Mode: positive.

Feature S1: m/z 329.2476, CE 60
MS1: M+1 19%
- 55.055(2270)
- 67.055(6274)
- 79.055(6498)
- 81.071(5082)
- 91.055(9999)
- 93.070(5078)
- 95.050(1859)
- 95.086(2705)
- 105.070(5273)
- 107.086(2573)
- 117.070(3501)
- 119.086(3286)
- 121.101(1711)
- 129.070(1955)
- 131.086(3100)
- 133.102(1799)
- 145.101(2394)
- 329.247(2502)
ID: Tentative: FA 22:6 (C22H32O2, [M+H]+). Belongs to fatty acid. Observed at 604 s.

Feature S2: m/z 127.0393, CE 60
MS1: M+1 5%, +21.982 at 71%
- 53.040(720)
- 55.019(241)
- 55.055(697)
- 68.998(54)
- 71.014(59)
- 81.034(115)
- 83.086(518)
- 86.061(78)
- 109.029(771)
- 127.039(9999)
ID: The ion is C6H7O3+. Likely class: Pyrans. Observed at 613 s.

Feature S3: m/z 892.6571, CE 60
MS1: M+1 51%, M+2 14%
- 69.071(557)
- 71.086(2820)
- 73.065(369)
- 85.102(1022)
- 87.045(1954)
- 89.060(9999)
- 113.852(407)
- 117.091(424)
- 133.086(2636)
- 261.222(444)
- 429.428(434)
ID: Likely formula C44H90O16 ([M+NH4]+, ion C44H94NO16+). Likely class: Organooxygen compounds. Observed at 636 s.
Chance of each structure for C44H90O16 [M+NH4]+: CCCCCCCCCCCCCCOCCOCCOCCOCCOCCOCCOCCOCCOCCOCCOCCOCCOCCOCCOCCO: 48%; something else: 52%

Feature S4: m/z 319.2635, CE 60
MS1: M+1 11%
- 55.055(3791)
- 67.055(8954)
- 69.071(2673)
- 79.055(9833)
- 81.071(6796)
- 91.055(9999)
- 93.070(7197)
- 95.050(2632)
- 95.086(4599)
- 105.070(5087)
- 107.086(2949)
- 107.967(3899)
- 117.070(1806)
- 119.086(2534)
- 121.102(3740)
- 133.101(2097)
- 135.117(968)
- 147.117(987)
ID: The ion is C21H35O2+. Observed at 715 s.

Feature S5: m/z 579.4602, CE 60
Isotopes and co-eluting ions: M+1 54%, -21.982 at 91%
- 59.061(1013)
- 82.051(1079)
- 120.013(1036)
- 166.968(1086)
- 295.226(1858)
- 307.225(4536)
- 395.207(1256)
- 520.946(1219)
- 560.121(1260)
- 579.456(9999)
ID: Unassigned. Observed at 728 s.

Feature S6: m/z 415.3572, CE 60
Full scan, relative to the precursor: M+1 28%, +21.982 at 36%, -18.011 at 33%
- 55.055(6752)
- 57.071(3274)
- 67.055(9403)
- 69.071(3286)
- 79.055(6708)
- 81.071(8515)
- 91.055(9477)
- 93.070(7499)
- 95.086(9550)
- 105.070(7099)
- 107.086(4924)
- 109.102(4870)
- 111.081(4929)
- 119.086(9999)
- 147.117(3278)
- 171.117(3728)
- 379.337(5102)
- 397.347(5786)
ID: The ion is C28H47O2+. Observed at 754 s.

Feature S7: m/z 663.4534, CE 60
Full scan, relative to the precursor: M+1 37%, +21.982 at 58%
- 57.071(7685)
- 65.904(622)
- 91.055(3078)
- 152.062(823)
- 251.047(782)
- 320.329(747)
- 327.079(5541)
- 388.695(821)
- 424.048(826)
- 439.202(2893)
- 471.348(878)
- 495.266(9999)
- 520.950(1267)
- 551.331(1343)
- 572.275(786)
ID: No confident match or formula. Observed at 762 s.

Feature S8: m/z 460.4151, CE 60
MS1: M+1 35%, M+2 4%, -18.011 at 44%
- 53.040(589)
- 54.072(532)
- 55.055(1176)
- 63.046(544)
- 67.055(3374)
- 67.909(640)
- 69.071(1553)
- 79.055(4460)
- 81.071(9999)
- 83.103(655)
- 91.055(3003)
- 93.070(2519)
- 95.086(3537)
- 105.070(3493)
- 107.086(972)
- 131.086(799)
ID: Likely formula C30H50O2 ([M+NH4]+, ion C30H54NO2+). Observed at 777 s.

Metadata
Organism: Rattus norvegicus
Instrument: Thermo Q Exactive Orbitrap
Treatment: normal saline (CCl4 model control)
Material: feces
Health: CCl4-induced liver fibrosis
Time: 2 weeks
Sample metadata: sample source: normal saline
Data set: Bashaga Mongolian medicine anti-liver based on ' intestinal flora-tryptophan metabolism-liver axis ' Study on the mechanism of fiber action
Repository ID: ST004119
